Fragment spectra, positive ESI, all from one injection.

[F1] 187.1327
55.0545   0.12 = C4H7+
67.0543   1.00 = C5H7+
71.0492   0.06 = C4H7O+
81.0698   0.16 = C6H9+
83.0855   0.09 = C6H11+
85.0647   0.06 = C5H9O+
88.0215   0.10
91.0541   0.06 = C7H7+ (loss of C3H12O3)
95.0855   0.12 = C7H11+ (loss of C3H8O3)
109.1011   0.88 = C8H13+ (loss of C2H6O3)
111.0804   0.06 = C7H11O+ (loss of C3H8O2)
119.0855   0.06 = C9H11+ (loss of CH8O3)
155.1065   0.16 = C9H15O2+ (loss of CH4O)
173.1171   0.11 = C9H17O3+ (loss of CH2)
Call: Likely formula C10H18O3 ([M+H]+, ion C10H19O3+). Estimated probability 0.98. RT 3 s.
Ranked candidates for C10H18O3 [M+H]+: Methyl 9-oxononanoate, COC(=O)CCCCCCCC=O, p=0.17; something else, p=0.83

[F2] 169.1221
55.0545   0.23 = C4H7+
57.0337   0.32 = C3H5O+
57.0701   0.18 = C4H9+
67.0543   0.78 = C5H7+
69.0699   0.19 = C5H9+
71.0491   0.17 = C4H7O+ (loss of C6H10O)
79.0542   0.26 = C6H7+ (loss of C4H10O2)
81.0698   1.00 = C6H9+ (loss of C4H8O2)
95.0854   0.74 = C7H11+ (loss of C3H6O2)
105.0698   0.19 = C8H9+ (loss of C2H8O2)
109.0648   0.19 = C7H9O+ (loss of C3H8O)
109.1011   0.28 = C8H13+ (loss of C2H4O2)
123.0804   0.19 = C8H11O+ (loss of C2H6O)
123.1167   0.17 = C9H15+ (loss of CH2O2)
Call: The ion is C10H17O2+. Estimated probability 1.00. RT 4 s.

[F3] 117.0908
55.0546   0.25 = C4H7+ (loss of C2H6O2)
57.0338   0.29 = C3H5O+ (loss of C3H8O)
57.0701   0.12 = C4H9+ (loss of C2H4O2)
69.0336   0.28 = C4H5O+ (loss of C2H8O)
69.0700   0.18 = C5H9+ (loss of CH4O2)
71.0492   0.63 = C4H7O+ (loss of C2H6O)
71.0685   0.14
75.0441   0.39 = C3H7O2+ (loss of C3H6)
87.0441   0.16 = C4H7O2+ (loss of C2H6)
89.0596   1.00 = C4H9O2+ (loss of C2H4)
91.0541   0.16
99.0441   0.35
115.0541   0.39
117.0908   0.22 = C6H13O2+ precursor
Call: Likely formula C6H12O2 ([M+H]+, ion C6H13O2+). Estimated probability 0.97. RT 5 s.
Ranked candidates for C6H12O2 [M+H]+: hexanoate, CCCCCC(=O)O, p=0.36; 2-Methylvaleric Acid, CCCC(C)C(=O)O, p=0.11; 4-Methylvaleric acid, CC(C)CCC(=O)O, p=0.05; 2-ethylbutyric acid, CCC(CC)C(=O)O, p=0.04; something else, p=0.44

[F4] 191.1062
55.0545   0.19 = C4H7+
67.0543   0.46 = C5H7+
79.0542   0.32 = C6H7+
81.0334   1.00 = C5H5O+
81.0698   0.52 = C6H9+
83.0855   0.19 = C6H11+
91.0541   0.38 = C7H7+
93.0698   0.27 = C7H9+ (loss of C5H6O2)
95.0490   0.46 = C6H7O+ (loss of C6H8O)
95.0854   0.37 = C7H11+ (loss of C5H4O2)
105.0698   0.29 = C8H9+ (loss of C4H6O2)
119.0854   0.29 = C9H11+ (loss of C3H4O2)
133.1010   0.24 = C10H13+ (loss of C2H2O2)
175.1478   0.22
Call: The ion is C12H15O2+. Estimated probability 0.97. RT 7 s.

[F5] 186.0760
55.0546   0.08 = C4H7+
57.0338   0.11 = C3H5O+
60.0446   0.18 = C2H6NO+
67.0544   0.09 = C5H7+
69.0700   0.10 = C5H9+
72.9371   0.21
81.0700   0.09 = C6H9+
84.0444   0.14 = C4H6NO+
85.0284   1.00 = C4H5O2+
100.1120   0.08
113.9636   0.23
114.0549   0.73 = C5H8NO2+ (loss of C3H4O2)
126.0548   0.12 = C6H8NO2+ (loss of C2H4O2)
186.0760   0.17 = C8H12NO4+ precursor
Call: The ion is C8H12NO4+. Estimated probability 0.99. RT 7 s.

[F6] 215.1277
55.0545   0.11 = C4H7+
57.0338   0.15 = C3H5O+
67.0543   0.38 = C5H7+
69.0699   0.14 = C5H9+
71.0492   0.10 = C4H7O+
79.0542   0.08 = C6H7+
81.0698   0.34 = C6H9+
85.0648   0.10 = C5H9O+
91.0542   0.08 = C7H7+
93.0698   0.09 = C7H9+
95.0854   1.00 = C7H11+
105.0698   0.10 = C8H9+
119.0855   0.09 = C9H11+ (loss of C2H8O4)
215.1275   0.17 = C11H19O4+ precursor
Call: Likely formula C11H18O4 ([M+H]+, ion C11H19O4+). Estimated probability 0.80. RT 8 s.

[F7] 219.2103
57.0702   0.29 = C4H9+
67.0543   0.44 = C5H7+
79.0542   0.54 = C6H7+
81.0698   0.61 = C6H9+
91.0541   0.25 = C7H7+
93.0698   0.71 = C7H9+
95.0854   0.43 = C7H11+
107.0854   0.49 = C8H11+
109.1011   0.25 = C8H13+
113.0596   0.30
121.1011   0.64 = C9H13+ (loss of C7H14)
135.1166   0.52 = C10H15+ (loss of C6H12)
149.1324   0.29 = C11H17+ (loss of C5H10)
219.2103   1.00 = C16H27+ precursor
Call: The ion is C16H27+. Estimated probability 1.00. RT 9 s.

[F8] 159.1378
55.0546   0.57 = C4H7+
57.0338   0.32 = C3H5O+
57.0702   0.66 = C4H9+
67.0544   0.32 = C5H7+ (loss of C4H12O2)
69.0700   0.37 = C5H9+ (loss of C4H10O2)
71.0491   0.22 = C4H7O+ (loss of C5H12O)
81.0699   1.00 = C6H9+ (loss of C3H10O2)
85.0284   0.64
89.0597   0.88
95.0855   0.24 = C7H11+ (loss of C2H8O2)
103.0753   0.55 = C5H11O2+ (loss of C4H8)
117.0698   0.22
131.0854   0.27
159.1377   0.31 = C9H19O2+ precursor
Call: Likely formula C9H18O2 ([M+H]+, ion C9H19O2+). Estimated probability 0.98. RT 12 s.
Ranked candidates for C9H18O2 [M+H]+: Perlargonic acid, CCCCCCCCC(=O)O, p=0.11; 7-methyloctanoic acid, CC(C)CCCCCC(=O)O, p=0.09; 4-Methyl-octanoic Acid, CCCCC(C)CCC(=O)O, p=0.04; something else, p=0.76

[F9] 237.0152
55.0545   0.11
60.0446   0.12
61.0109   0.58 = C2H5S+
67.0543   0.12
81.0698   0.17
86.0058   0.15 = C3H4NS+
95.0855   0.13
120.0807   0.33
132.9872   0.19
150.0583   0.11
152.0164   0.37 = C7H6NOS+ (loss of C3H3NS)
177.0115   0.81 = C8H5N2OS+ (loss of C2H4S)
193.9725   0.13
237.0153   1.00 = C10H9N2OS2+ precursor
Call: Likely formula C10H8N2OS2 ([M+H]+, ion C10H9N2OS2+). Likely class: Benzothiazoles. Estimated probability 0.94. RT 25 s.
Ranked candidates for C10H8N2OS2 [M+H]+: 2-(4,5-dihydro-1,3-thiazol-2-yl)-1,3-benzothiazol-6-ol, Oc1ccc2nc(C3=NCCS3)sc2c1, p=0.52; 2-(4,5-dihydro-1,3-thiazol-2-yl)-1,2-benzothiazol-3-one, O=c1c2ccccc2sn1C1=NCCS1, p=0.04; 2-(4,5-dihydro-1,3-thiazol-2-yl)-1,3-benzothiazol-4-ol, Oc1cccc2sc(C3=NCCS3)nc12, p=0.04; something else, p=0.40

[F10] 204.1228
57.0338   0.01 = C3H5O+
60.0446   0.05
60.0810   0.13 = C3H10N+ protonated trimethylamine
84.0808   0.01 = C5H10N+
85.0283   1.00 = C4H5O2+ acylcarnitine marker
86.0963   0.02
87.0998   0.01
144.1018   0.03 = C7H14NO2+ (loss of C2H4O2)
145.0494   0.09 = C6H9O4+ (loss of C3H9N)
158.1173   0.05
204.1229   0.34 = C9H18NO4+ precursor
Call: Acetylcarnitine, C9H17NO4, [M+H]+, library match (level 2). SMILES CC(=O)OC(CC(=O)[O-])C[N+](C)(C)C Shorthand CAR 2:0. Class: Lipids and lipid-like molecules > Fatty Acyls. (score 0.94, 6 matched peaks). RT 27 s.

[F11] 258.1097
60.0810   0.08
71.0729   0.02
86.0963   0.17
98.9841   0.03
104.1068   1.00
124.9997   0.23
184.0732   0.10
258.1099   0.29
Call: Not annotated. RT 27 s.

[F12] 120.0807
53.0388   0.01
56.0497   0.06 = C3H6N+ (loss of C5H4)
60.0446   0.01
74.0600   0.09
91.0541   0.04 = C7H7+ (loss of CH3N)
93.0698   0.10 = C7H9+ (loss of HCN)
95.0492   0.01
102.0548   0.03
102.0913   0.01
103.0541   0.41 = C8H7+ (loss of NH3)
118.0648   0.01
120.0806   1.00 = C8H10N+ precursor
Call: The ion is C8H10N+. Estimated probability 1.00. RT 27 s.

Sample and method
Species: Mus musculus
Mass spectrometer: Q Exactive
Preparation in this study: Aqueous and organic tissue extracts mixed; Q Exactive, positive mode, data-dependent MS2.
Method: Q Exactive, positive mode, ddMS2
Extract: aqueous and organic extracts mixed
Material: oesophagus tissue
Dataset: Mice GIMap Oesophagus Positive
